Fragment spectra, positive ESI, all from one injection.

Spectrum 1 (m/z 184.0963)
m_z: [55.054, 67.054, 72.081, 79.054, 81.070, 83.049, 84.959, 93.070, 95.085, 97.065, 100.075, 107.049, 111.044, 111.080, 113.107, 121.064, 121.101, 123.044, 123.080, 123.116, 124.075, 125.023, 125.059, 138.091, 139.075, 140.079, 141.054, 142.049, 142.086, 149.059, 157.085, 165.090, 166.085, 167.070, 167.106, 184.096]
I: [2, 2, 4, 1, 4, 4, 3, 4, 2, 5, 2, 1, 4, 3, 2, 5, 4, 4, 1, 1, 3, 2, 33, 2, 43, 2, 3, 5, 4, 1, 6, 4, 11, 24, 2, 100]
C9H14NO3+; most likely C9H13NO3 as [M+H]+. No structure assigned. (p = 0.91). It comes off at 5.1 min.
Fragment ions: m/z 55.054 C4H7+; m/z 67.054 C5H7+; m/z 72.081 C4H10N+; m/z 81.070 C6H9+; m/z 83.049 C5H7O+; m/z 93.070 C7H9+; m/z 95.085 C7H11+; m/z 97.065 C6H9O+; m/z 111.044 C6H7O2+; m/z 111.080 C7H11O+; m/z 121.064 C8H9O+; m/z 123.044 C7H7O2+; m/z 124.075 C7H10NO+; m/z 125.023 C6H5O3+; m/z 125.059 C7H9O2+; m/z 139.075 C8H11O2+; m/z 141.054 C7H9O3+; m/z 142.049 C6H8NO3+; m/z 142.086 C7H12NO2+; m/z 157.085 C8H13O3+; m/z 166.085 C9H12NO2+; m/z 167.070 C9H11O3+; m/z 184.096 C9H14NO3+ (precursor)
Chance of each structure for C9H13NO3 [M+H]+: 3-Aipta, CC(=O)C1=C(O)C(C(C)C)NC1=O, p=0.15; none of these, p=0.85

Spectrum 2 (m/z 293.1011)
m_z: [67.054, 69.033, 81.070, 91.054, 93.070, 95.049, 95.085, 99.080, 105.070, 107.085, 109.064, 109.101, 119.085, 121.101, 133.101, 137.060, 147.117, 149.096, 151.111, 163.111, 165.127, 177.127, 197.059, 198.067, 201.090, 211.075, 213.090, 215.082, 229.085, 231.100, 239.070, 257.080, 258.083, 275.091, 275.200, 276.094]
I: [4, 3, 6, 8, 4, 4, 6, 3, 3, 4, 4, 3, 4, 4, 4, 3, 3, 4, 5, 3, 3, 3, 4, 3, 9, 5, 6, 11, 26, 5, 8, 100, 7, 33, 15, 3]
C15H16O6, [M+H]+: Altenuene or an isomer (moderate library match). COc1cc(O)c2c(c1)C1=CC(O)C(O)CC1(C)OC2=O. (Organoheterocyclic compounds > Benzopyrans). It comes off at 5.0 min.
Fragment ions: m/z 69.033 C4H5O+; m/z 201.090 C13H13O2+; m/z 211.075 C14H11O2+; m/z 213.090 C14H13O2+; m/z 229.085 C14H13O3+; m/z 231.100 C14H15O3+; m/z 239.070 C15H11O3+; m/z 257.080 C15H13O4+; m/z 275.091 C15H15O5+

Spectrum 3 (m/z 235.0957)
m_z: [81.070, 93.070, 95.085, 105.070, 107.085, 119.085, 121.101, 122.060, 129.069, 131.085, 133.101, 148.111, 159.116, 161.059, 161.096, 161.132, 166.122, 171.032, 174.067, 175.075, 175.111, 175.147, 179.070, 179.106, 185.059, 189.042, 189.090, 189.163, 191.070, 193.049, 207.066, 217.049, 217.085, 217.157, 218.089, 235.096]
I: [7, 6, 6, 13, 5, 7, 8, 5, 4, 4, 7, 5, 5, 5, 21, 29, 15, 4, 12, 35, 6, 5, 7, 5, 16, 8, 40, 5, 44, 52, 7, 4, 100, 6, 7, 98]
C13H15O4+; most likely C13H14O4 as [M+H]+. No structure assigned. (p = 0.81). It comes off at 5.0 min.
Fragment ions: m/z 81.070 C6H9+; m/z 93.070 C7H9+; m/z 95.085 C7H11+; m/z 105.070 C8H9+; m/z 107.085 C8H11+; m/z 119.085 C9H11+; m/z 129.069 C10H9+; m/z 131.085 C10H11+; m/z 133.101 C10H13+; m/z 161.059 C10H9O2+; m/z 161.096 C11H13O+; m/z 174.067 C11H10O2+•; m/z 175.075 C11H11O2+; m/z 179.070 C10H11O3+; m/z 179.106 C11H15O2+; m/z 185.059 C12H9O2+; m/z 189.090 C12H13O2+; m/z 191.070 C11H11O3+; m/z 193.049 C10H9O4+; m/z 207.066 C11H11O4+; m/z 217.085 C13H13O3+; m/z 235.096 C13H15O4+ (precursor)

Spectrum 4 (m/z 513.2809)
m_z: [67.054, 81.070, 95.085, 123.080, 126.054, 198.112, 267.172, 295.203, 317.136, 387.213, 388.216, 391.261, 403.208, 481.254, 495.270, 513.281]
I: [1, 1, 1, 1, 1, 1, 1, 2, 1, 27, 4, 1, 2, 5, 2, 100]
C28H42NaO7+; most likely C28H42O7 as [M+Na]+. No structure assigned. (p = 0.92). It comes off at 4.9 min.
Fragment ions: m/z 81.070 C6H9+; m/z 95.085 C7H11+; m/z 295.203 C19H28NaO+; m/z 387.213 C21H32NaO5+; m/z 403.208 C21H32NaO6+; m/z 481.254 C27H38NaO6+; m/z 495.270 C28H40NaO6+; m/z 513.281 C28H42NaO7+ (precursor)

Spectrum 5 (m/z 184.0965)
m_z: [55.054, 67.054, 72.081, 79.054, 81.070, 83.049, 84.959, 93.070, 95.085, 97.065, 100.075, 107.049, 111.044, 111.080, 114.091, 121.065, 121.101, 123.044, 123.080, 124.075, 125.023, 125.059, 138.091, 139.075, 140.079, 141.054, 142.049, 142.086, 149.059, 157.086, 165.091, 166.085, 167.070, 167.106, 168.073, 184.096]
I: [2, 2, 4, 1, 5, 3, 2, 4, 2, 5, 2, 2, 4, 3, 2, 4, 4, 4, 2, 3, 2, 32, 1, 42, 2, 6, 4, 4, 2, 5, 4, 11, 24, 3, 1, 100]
C9H14NO3+; most likely C9H13NO3 as [M+H]+. No structure assigned. (p = 0.93). It comes off at 4.9 min.
Fragment ions: m/z 55.054 C4H7+; m/z 67.054 C5H7+; m/z 72.081 C4H10N+; m/z 81.070 C6H9+; m/z 83.049 C5H7O+; m/z 93.070 C7H9+; m/z 95.085 C7H11+; m/z 97.065 C6H9O+; m/z 111.044 C6H7O2+; m/z 111.080 C7H11O+; m/z 121.065 C8H9O+; m/z 123.044 C7H7O2+; m/z 123.080 C8H11O+; m/z 124.075 C7H10NO+; m/z 125.059 C7H9O2+; m/z 139.075 C8H11O2+; m/z 141.054 C7H9O3+; m/z 142.049 C6H8NO3+; m/z 142.086 C7H12NO2+; m/z 157.086 C8H13O3+; m/z 166.085 C9H12NO2+; m/z 167.070 C9H11O3+; m/z 184.096 C9H14NO3+ (precursor)
Chance of each structure for C9H13NO3 [M+H]+: 3-Aipta, CC(=O)C1=C(O)C(C(C)C)NC1=O, p=0.20; none of these, p=0.80

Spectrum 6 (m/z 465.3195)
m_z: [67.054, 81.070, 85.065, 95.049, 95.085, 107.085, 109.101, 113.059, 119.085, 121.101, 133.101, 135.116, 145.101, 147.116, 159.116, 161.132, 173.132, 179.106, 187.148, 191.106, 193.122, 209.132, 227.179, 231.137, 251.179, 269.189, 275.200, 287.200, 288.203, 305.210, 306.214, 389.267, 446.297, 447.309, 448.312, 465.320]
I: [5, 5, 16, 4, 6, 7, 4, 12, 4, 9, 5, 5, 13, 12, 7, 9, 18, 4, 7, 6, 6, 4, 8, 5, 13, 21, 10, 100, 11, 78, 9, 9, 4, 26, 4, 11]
Composition C27H45O6+; not identified further. Class: Steroids and steroid derivatives. (p = 1.00). It comes off at 5.2 min.
Fragment ions: m/z 67.054 C5H7+; m/z 81.070 C6H9+; m/z 85.065 C5H9O+; m/z 95.049 C6H7O+; m/z 95.085 C7H11+; m/z 107.085 C8H11+; m/z 109.101 C8H13+; m/z 113.059 C6H9O2+; m/z 119.085 C9H11+; m/z 133.101 C10H13+; m/z 135.116 C10H15+; m/z 145.101 C11H13+; m/z 147.116 C11H15+; m/z 159.116 C12H15+; m/z 161.132 C12H17+; m/z 173.132 C13H17+; m/z 179.106 C11H15O2+; m/z 187.148 C14H19+; m/z 191.106 C12H15O2+; m/z 193.122 C12H17O2+; m/z 209.132 C16H17+; m/z 227.179 C17H23+; m/z 231.137 C15H19O2+; m/z 251.179 C19H23+; m/z 275.200 C18H27O2+; m/z 287.200 C19H27O2+; m/z 305.210 C19H29O3+; m/z 389.267 C24H37O4+; m/z 447.309 C27H43O5+; m/z 465.320 C27H45O6+ (precursor)

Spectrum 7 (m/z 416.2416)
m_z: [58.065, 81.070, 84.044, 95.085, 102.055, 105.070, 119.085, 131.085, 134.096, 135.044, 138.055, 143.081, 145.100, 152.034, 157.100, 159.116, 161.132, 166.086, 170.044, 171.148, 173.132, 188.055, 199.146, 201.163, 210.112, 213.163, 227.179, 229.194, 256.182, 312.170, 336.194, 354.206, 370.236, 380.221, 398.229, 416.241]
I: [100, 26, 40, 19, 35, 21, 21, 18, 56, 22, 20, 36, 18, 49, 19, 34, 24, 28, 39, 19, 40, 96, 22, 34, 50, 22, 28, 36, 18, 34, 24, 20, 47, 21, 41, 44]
C24H34NO5+; most likely C24H33NO5 as [M+H]+. No structure assigned. (p = 0.96). It comes off at 5.1 min.
Fragment ions: m/z 58.065 C3H8N+; m/z 81.070 C6H9+; m/z 84.044 C4H6NO+; m/z 95.085 C7H11+; m/z 102.055 C4H8NO2+; m/z 105.070 C8H9+; m/z 119.085 C9H11+; m/z 131.085 C10H11+; m/z 134.096 C9H12N+; m/z 135.044 C8H7O2+; m/z 138.055 C7H8NO2+; m/z 145.100 C11H13+; m/z 152.034 C7H6NO3+; m/z 157.100 C12H13+; m/z 159.116 C12H15+; m/z 161.132 C12H17+; m/z 166.086 C9H12NO2+; m/z 170.044 C7H8NO4+; m/z 173.132 C13H17+; m/z 188.055 C7H10NO5+; m/z 201.163 C15H21+; m/z 210.112 C11H16NO3+; m/z 213.163 C16H21+; m/z 227.179 C17H23+; m/z 229.194 C17H25+; m/z 256.182 C18H24O+•; m/z 336.194 C22H26NO2+; m/z 354.206 C22H28NO3+; m/z 370.236 C23H32NO3+; m/z 380.221 C24H30NO3+; m/z 416.241 C24H34NO5+ (precursor)

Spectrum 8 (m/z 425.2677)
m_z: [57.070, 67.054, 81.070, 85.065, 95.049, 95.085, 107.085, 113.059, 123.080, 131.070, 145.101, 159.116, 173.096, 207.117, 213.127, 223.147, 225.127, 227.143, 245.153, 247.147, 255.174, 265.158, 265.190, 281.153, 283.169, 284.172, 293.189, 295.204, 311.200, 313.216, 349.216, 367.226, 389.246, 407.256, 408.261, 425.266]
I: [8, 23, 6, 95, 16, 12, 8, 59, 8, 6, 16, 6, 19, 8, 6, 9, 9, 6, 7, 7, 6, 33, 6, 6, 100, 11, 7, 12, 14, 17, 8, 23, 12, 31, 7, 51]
Composition C27H37O4+; not identified further. (p = 1.00). It comes off at 4.9 min.
Fragment ions: m/z 57.070 C4H9+; m/z 67.054 C5H7+; m/z 81.070 C6H9+; m/z 85.065 C5H9O+; m/z 95.049 C6H7O+; m/z 95.085 C7H11+; m/z 107.085 C8H11+; m/z 113.059 C6H9O2+; m/z 123.080 C8H11O+; m/z 131.070 C6H11O3+; m/z 145.101 C11H13+; m/z 159.116 C12H15+; m/z 173.096 C12H13O+; m/z 207.117 C16H15+; m/z 213.127 C15H17O+; m/z 223.147 C17H19+; m/z 225.127 C16H17O+; m/z 227.143 C16H19O+; m/z 245.153 C16H21O2+; m/z 247.147 C19H19+; m/z 255.174 C18H23O+; m/z 265.158 C19H21O+; m/z 281.153 C19H21O2+; m/z 283.169 C19H23O2+; m/z 293.189 C21H25O+; m/z 295.204 C21H27O+; m/z 311.200 C21H27O2+; m/z 313.216 C21H29O2+; m/z 349.216 C24H29O2+; m/z 367.226 C24H31O3+; m/z 389.246 C27H33O2+; m/z 407.256 C27H35O3+; m/z 425.266 C27H37O4+ (precursor)

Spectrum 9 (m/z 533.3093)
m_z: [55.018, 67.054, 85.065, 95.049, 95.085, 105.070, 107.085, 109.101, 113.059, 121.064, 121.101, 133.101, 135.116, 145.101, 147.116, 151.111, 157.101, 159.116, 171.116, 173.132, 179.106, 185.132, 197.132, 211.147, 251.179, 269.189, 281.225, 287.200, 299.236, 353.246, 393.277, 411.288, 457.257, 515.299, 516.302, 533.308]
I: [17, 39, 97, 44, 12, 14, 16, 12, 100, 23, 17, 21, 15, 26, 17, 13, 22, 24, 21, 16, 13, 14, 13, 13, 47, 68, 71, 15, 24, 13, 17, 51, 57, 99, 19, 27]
Composition C30H45O8+; not identified further. (p = 0.98). It comes off at 5.0 min.
Fragment ions: m/z 55.018 C3H3O+; m/z 67.054 C5H7+; m/z 85.065 C5H9O+; m/z 95.049 C6H7O+; m/z 95.085 C7H11+; m/z 105.070 C8H9+; m/z 107.085 C8H11+; m/z 109.101 C8H13+; m/z 113.059 C6H9O2+; m/z 121.064 C8H9O+; m/z 133.101 C10H13+; m/z 135.116 C10H15+; m/z 145.101 C11H13+; m/z 147.116 C11H15+; m/z 151.111 C10H15O+; m/z 157.101 C12H13+; m/z 159.116 C12H15+; m/z 171.116 C13H15+; m/z 173.132 C13H17+; m/z 179.106 C11H15O2+; m/z 185.132 C14H17+; m/z 197.132 C15H17+; m/z 211.147 C16H19+; m/z 251.179 C19H23+; m/z 269.189 C19H25O+; m/z 281.225 C21H29+; m/z 287.200 C19H27O2+; m/z 299.236 C21H31O+; m/z 353.246 C24H33O2+; m/z 393.277 C27H37O2+; m/z 411.288 C27H39O3+; m/z 457.257 C27H37O6+; m/z 515.299 C30H43O7+; m/z 533.308 C30H45O8+ (precursor)

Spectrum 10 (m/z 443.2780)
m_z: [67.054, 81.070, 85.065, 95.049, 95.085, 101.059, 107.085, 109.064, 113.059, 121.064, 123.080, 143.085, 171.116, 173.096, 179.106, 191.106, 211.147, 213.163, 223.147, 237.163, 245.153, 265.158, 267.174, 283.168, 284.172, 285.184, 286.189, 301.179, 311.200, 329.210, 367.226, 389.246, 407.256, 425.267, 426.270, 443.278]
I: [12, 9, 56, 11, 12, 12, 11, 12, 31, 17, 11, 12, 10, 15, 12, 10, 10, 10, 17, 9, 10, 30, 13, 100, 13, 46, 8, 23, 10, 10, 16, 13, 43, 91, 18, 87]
Composition C27H39O5+; not identified further. Class: Steroids and steroid derivatives. (p = 1.00). It comes off at 5.2 min.
Fragment ions: m/z 67.054 C5H7+; m/z 81.070 C6H9+; m/z 85.065 C5H9O+; m/z 95.049 C6H7O+; m/z 95.085 C7H11+; m/z 101.059 C5H9O2+; m/z 107.085 C8H11+; m/z 109.064 C7H9O+; m/z 113.059 C6H9O2+; m/z 121.064 C8H9O+; m/z 123.080 C8H11O+; m/z 143.085 C11H11+; m/z 171.116 C13H15+; m/z 173.096 C12H13O+; m/z 179.106 C11H15O2+; m/z 191.106 C12H15O2+; m/z 211.147 C16H19+; m/z 213.163 C16H21+; m/z 223.147 C17H19+; m/z 237.163 C18H21+; m/z 245.153 C16H21O2+; m/z 265.158 C19H21O+; m/z 267.174 C19H23O+; m/z 283.168 C19H23O2+; m/z 285.184 C19H25O2+; m/z 301.179 C19H25O3+; m/z 311.200 C21H27O2+; m/z 329.210 C21H29O3+; m/z 367.226 C24H31O3+; m/z 389.246 C27H33O2+; m/z 407.256 C27H35O3+; m/z 425.267 C27H37O4+; m/z 443.278 C27H39O5+ (precursor)

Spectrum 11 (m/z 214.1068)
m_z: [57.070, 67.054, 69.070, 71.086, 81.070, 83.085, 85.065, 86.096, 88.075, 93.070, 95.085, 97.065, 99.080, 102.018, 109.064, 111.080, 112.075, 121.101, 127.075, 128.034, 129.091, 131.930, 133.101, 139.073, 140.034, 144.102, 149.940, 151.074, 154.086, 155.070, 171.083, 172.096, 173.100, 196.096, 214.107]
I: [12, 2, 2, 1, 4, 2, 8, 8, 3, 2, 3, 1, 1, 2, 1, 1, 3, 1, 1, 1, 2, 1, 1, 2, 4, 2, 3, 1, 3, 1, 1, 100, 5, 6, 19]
Composition C10H16NO4+; not identified further. (p = 1.00). It comes off at 5.0 min.
Fragment ions: m/z 57.070 C4H9+; m/z 81.070 C6H9+; m/z 85.065 C5H9O+; m/z 86.096 C5H12N+; m/z 140.034 C6H6NO3+; m/z 172.096 C8H14NO3+; m/z 196.096 C10H14NO3+; m/z 214.107 C10H16NO4+ (precursor)

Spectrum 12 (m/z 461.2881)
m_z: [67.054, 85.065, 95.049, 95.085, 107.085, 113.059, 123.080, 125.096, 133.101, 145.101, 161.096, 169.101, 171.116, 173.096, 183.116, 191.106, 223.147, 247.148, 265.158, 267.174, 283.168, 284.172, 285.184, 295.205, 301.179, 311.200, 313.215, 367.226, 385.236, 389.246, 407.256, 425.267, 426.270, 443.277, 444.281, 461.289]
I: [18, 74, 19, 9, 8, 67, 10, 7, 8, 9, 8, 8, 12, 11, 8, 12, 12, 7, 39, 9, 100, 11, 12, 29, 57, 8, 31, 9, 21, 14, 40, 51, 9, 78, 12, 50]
Composition C27H41O6+; not identified further. (p = 1.00). It comes off at 5.2 min.
Fragment ions: m/z 67.054 C5H7+; m/z 85.065 C5H9O+; m/z 95.049 C6H7O+; m/z 95.085 C7H11+; m/z 107.085 C8H11+; m/z 113.059 C6H9O2+; m/z 123.080 C8H11O+; m/z 125.096 C8H13O+; m/z 133.101 C10H13+; m/z 145.101 C11H13+; m/z 161.096 C11H13O+; m/z 169.101 C13H13+; m/z 171.116 C13H15+; m/z 173.096 C12H13O+; m/z 183.116 C14H15+; m/z 191.106 C12H15O2+; m/z 223.147 C17H19+; m/z 247.148 C19H19+; m/z 267.174 C19H23O+; m/z 283.168 C19H23O2+; m/z 285.184 C19H25O2+; m/z 295.205 C21H27O+; m/z 301.179 C19H25O3+; m/z 311.200 C21H27O2+; m/z 313.215 C21H29O2+; m/z 367.226 C24H31O3+; m/z 385.236 C24H33O4+; m/z 389.246 C27H33O2+; m/z 407.256 C27H35O3+; m/z 425.267 C27H37O4+; m/z 443.277 C27H39O5+; m/z 461.289 C27H41O6+ (precursor)

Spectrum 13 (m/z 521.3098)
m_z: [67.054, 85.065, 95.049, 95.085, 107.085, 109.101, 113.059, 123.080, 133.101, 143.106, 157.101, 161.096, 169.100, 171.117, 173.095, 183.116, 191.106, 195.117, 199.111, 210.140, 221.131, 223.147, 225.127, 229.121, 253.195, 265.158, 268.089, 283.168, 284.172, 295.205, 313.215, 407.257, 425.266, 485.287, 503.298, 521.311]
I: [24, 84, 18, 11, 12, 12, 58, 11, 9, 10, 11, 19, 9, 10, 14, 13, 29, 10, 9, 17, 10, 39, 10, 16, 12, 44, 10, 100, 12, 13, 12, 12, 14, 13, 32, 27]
Composition C29H45O8+; not identified further. (p = 1.00). It comes off at 5.2 min.
Fragment ions: m/z 67.054 C5H7+; m/z 85.065 C5H9O+; m/z 95.049 C6H7O+; m/z 95.085 C7H11+; m/z 107.085 C8H11+; m/z 109.101 C8H13+; m/z 113.059 C6H9O2+; m/z 123.080 C8H11O+; m/z 133.101 C10H13+; m/z 143.106 C8H15O2+; m/z 157.101 C12H13+; m/z 161.096 C11H13O+; m/z 169.100 C13H13+; m/z 171.117 C13H15+; m/z 173.095 C12H13O+; m/z 183.116 C14H15+; m/z 191.106 C12H15O2+; m/z 195.117 C15H15+; m/z 199.111 C14H15O+; m/z 210.140 C16H18+•; m/z 221.131 C17H17+; m/z 223.147 C17H19+; m/z 225.127 C16H17O+; m/z 229.121 C15H17O2+; m/z 253.195 C19H25+; m/z 265.158 C19H21O+; m/z 283.168 C19H23O2+; m/z 295.205 C21H27O+; m/z 313.215 C21H29O2+; m/z 407.257 C27H35O3+; m/z 485.287 C29H41O6+; m/z 503.298 C29H43O7+; m/z 521.311 C29H45O8+ (precursor)

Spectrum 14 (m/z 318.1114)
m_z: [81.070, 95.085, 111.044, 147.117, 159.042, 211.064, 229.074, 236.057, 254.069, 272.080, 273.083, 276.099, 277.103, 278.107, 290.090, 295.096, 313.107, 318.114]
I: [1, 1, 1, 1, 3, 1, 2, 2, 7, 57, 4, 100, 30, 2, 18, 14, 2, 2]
No annotation. It comes off at 5.1 min.

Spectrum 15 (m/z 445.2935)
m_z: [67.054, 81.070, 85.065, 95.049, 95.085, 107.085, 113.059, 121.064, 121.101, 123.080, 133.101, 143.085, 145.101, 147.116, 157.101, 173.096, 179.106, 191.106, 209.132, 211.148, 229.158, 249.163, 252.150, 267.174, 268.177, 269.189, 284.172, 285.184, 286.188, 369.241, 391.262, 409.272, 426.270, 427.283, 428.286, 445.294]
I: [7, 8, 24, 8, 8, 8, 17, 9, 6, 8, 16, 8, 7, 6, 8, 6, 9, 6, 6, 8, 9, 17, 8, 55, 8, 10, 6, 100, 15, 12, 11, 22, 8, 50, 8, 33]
Composition C27H41O5+; not identified further. Class: Steroids and steroid derivatives. (p = 1.00). It comes off at 5.1 min.
Fragment ions: m/z 67.054 C5H7+; m/z 81.070 C6H9+; m/z 85.065 C5H9O+; m/z 95.049 C6H7O+; m/z 95.085 C7H11+; m/z 107.085 C8H11+; m/z 113.059 C6H9O2+; m/z 121.064 C8H9O+; m/z 123.080 C8H11O+; m/z 133.101 C10H13+; m/z 143.085 C11H11+; m/z 145.101 C11H13+; m/z 147.116 C11H15+; m/z 157.101 C12H13+; m/z 173.096 C12H13O+; m/z 179.106 C11H15O2+; m/z 191.106 C12H15O2+; m/z 209.132 C16H17+; m/z 211.148 C16H19+; m/z 229.158 C16H21O+; m/z 267.174 C19H23O+; m/z 269.189 C19H25O+; m/z 285.184 C19H25O2+; m/z 369.241 C24H33O3+; m/z 391.262 C27H35O2+; m/z 409.272 C27H37O3+; m/z 427.283 C27H39O4+; m/z 445.294 C27H41O5+ (precursor)

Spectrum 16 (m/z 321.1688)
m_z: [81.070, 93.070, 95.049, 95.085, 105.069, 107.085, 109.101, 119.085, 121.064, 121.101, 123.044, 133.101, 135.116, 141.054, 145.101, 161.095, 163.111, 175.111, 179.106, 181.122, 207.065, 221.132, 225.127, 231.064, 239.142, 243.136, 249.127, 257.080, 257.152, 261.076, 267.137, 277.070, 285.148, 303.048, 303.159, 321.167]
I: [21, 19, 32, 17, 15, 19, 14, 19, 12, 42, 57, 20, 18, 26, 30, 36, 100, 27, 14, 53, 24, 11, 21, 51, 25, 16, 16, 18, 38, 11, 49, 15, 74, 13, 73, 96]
C18H25O5+; most likely C18H24O5 as [M+H]+. No structure assigned. (p = 0.93). It comes off at 5.0 min.
Fragment ions: m/z 81.070 C6H9+; m/z 93.070 C7H9+; m/z 95.049 C6H7O+; m/z 95.085 C7H11+; m/z 105.069 C8H9+; m/z 107.085 C8H11+; m/z 109.101 C8H13+; m/z 119.085 C9H11+; m/z 121.064 C8H9O+; m/z 123.044 C7H7O2+; m/z 133.101 C10H13+; m/z 135.116 C10H15+; m/z 141.054 C7H9O3+; m/z 145.101 C11H13+; m/z 161.095 C11H13O+; m/z 163.111 C11H15O+; m/z 175.111 C12H15O+; m/z 179.106 C11H15O2+; m/z 181.122 C11H17O2+; m/z 207.065 C11H11O4+; m/z 221.132 C17H17+; m/z 225.127 C16H17O+; m/z 239.142 C17H19O+; m/z 249.127 C18H17O+; m/z 257.152 C17H21O2+; m/z 267.137 C18H19O2+; m/z 285.148 C18H21O3+; m/z 303.159 C18H23O4+; m/z 321.167 C18H25O5+ (precursor)
Chance of each structure for C18H24O5 [M+H]+: CC12CCC3C(CCC4(O)C(O)C(=O)C=CC34O)C1CCC2=O, p=0.04; Tricycloalternarene L, CC(CCC(=O)O)C1=CCC2(C)OC3=C(CC12)C(=O)CCC3O, p=0.03; Tricycloalternarene a, CC(CCC(=O)O)C1=CCC2(C)OC3=C(CC12)C(=O)C(O)CC3, p=0.03; none of these, p=0.90

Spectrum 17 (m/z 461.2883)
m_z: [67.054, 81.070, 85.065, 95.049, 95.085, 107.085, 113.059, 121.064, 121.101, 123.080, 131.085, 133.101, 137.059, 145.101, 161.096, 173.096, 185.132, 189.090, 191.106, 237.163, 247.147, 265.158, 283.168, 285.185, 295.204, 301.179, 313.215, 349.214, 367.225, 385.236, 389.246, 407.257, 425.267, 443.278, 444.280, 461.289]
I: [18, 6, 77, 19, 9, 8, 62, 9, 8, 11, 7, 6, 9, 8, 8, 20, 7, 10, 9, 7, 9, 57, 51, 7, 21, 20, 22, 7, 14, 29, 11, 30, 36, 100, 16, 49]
Composition C27H41O6+; not identified further. (p = 1.00). It comes off at 5.1 min.
Fragment ions: m/z 67.054 C5H7+; m/z 81.070 C6H9+; m/z 85.065 C5H9O+; m/z 95.049 C6H7O+; m/z 95.085 C7H11+; m/z 107.085 C8H11+; m/z 113.059 C6H9O2+; m/z 121.064 C8H9O+; m/z 123.080 C8H11O+; m/z 131.085 C10H11+; m/z 133.101 C10H13+; m/z 137.059 C8H9O2+; m/z 145.101 C11H13+; m/z 161.096 C11H13O+; m/z 173.096 C12H13O+; m/z 185.132 C14H17+; m/z 189.090 C12H13O2+; m/z 191.106 C12H15O2+; m/z 237.163 C18H21+; m/z 247.147 C19H19+; m/z 283.168 C19H23O2+; m/z 285.185 C19H25O2+; m/z 295.204 C21H27O+; m/z 301.179 C19H25O3+; m/z 313.215 C21H29O2+; m/z 349.214 C24H29O2+; m/z 367.225 C24H31O3+; m/z 385.236 C24H33O4+; m/z 389.246 C27H33O2+; m/z 407.257 C27H35O3+; m/z 425.267 C27H37O4+; m/z 443.278 C27H39O5+; m/z 461.289 C27H41O6+ (precursor)

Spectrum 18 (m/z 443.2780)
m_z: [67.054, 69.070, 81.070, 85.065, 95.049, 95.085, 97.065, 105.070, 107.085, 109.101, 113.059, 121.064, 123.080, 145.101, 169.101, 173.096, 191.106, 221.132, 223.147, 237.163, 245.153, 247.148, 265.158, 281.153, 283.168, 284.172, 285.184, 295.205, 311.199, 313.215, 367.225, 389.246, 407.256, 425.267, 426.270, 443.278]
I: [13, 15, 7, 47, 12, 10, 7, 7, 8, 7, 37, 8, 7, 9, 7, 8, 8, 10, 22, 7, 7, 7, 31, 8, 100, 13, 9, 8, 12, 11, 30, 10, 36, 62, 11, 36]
Composition C27H39O5+; not identified further. Class: Steroids and steroid derivatives. (p = 1.00). It comes off at 5.0 min.
Fragment ions: m/z 67.054 C5H7+; m/z 69.070 C5H9+; m/z 81.070 C6H9+; m/z 85.065 C5H9O+; m/z 95.049 C6H7O+; m/z 95.085 C7H11+; m/z 97.065 C6H9O+; m/z 105.070 C8H9+; m/z 107.085 C8H11+; m/z 109.101 C8H13+; m/z 113.059 C6H9O2+; m/z 121.064 C8H9O+; m/z 123.080 C8H11O+; m/z 145.101 C11H13+; m/z 169.101 C13H13+; m/z 173.096 C12H13O+; m/z 191.106 C12H15O2+; m/z 221.132 C17H17+; m/z 223.147 C17H19+; m/z 237.163 C18H21+; m/z 245.153 C16H21O2+; m/z 265.158 C19H21O+; m/z 281.153 C19H21O2+; m/z 283.168 C19H23O2+; m/z 285.184 C19H25O2+; m/z 295.205 C21H27O+; m/z 311.199 C21H27O2+; m/z 313.215 C21H29O2+; m/z 367.225 C24H31O3+; m/z 389.246 C27H33O2+; m/z 407.256 C27H35O3+; m/z 425.267 C27H37O4+; m/z 443.278 C27H39O5+ (precursor)

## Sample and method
Sample origin: Alternaria
MS platform: Q Exactive
Study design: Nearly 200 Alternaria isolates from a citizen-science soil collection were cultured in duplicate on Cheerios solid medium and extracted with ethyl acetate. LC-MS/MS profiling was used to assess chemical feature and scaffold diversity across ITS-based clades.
Run details: material: fungal culture extract; time: 3 weeks; extract: ethyl acetate; method: C18 reverse phase, positive ESI, Q Exactive
Data set: Chemical and Genetic Fungal Diversity
